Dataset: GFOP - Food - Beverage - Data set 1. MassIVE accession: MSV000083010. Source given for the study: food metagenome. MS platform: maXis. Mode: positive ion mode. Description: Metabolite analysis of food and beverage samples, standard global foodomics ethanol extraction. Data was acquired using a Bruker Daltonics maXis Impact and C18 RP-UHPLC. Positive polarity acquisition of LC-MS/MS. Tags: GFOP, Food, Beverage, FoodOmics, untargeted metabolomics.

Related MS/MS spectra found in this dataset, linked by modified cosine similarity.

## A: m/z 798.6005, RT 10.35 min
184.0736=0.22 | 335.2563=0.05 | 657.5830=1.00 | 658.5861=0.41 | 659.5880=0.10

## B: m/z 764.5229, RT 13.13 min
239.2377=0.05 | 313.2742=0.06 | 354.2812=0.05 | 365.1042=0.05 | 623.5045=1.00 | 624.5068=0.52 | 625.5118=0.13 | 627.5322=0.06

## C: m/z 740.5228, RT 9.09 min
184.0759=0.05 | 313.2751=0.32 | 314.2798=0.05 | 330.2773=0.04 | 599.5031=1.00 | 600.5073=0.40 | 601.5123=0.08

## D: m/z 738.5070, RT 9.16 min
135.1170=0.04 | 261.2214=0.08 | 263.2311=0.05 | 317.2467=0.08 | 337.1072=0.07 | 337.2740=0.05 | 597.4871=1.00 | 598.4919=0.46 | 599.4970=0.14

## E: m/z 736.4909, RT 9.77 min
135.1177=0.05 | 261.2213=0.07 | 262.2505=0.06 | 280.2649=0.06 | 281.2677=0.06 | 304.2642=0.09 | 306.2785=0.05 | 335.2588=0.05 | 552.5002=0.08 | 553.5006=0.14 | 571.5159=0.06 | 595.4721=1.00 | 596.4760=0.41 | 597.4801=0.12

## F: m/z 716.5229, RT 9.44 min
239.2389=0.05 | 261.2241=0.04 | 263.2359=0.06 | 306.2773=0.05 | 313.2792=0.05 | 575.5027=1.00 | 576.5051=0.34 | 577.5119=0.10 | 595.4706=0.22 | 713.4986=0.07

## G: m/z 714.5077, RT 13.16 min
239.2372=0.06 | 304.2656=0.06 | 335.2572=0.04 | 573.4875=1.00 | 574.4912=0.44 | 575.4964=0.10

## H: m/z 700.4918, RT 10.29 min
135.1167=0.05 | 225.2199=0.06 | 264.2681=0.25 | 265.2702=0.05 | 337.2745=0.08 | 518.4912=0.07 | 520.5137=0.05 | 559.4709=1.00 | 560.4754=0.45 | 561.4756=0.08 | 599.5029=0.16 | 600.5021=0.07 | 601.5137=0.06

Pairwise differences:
D - G: 23.9993 (+C2)
D - E: 2.0161 (+H2)
D - H: 38.0151 (+C3H2)
A - G: 84.0928 (+C6H12)
B - G: 50.0152 (+C4H2)
C - G: 26.0151 (+C2H2)
F - G: 2.0152 (+H2)

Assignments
D: Lipid: PE 36:5 (C41H72NO8P, [M+H]+).
G: phosphatidylethanolamine; PE 34:3; C39H72NO8P; [M+H]+.
E: Fragments are those of a phosphatidylethanolamine. Mass fits PE 36:6, C41H70NO8P, as [M+H]+.
H: Level 3: PE 33:3 | C38H70NO8P | [M+H]+. Sum composition; the individual chains are not resolved.
A: Composition C45H85NO8P+; not identified further. Class: Glycerophospholipids.
B: Fragments are those of a phosphatidylethanolamine. Mass fits PE 38:6, C43H74NO8P, as [M+H]+.
C: Fragments are those of a phosphatidylethanolamine. Mass fits PE 36:4, C41H74NO8P, as [M+H]+.
F: Level 3: PE 34:2 | C39H74NO8P | [M+H]+.
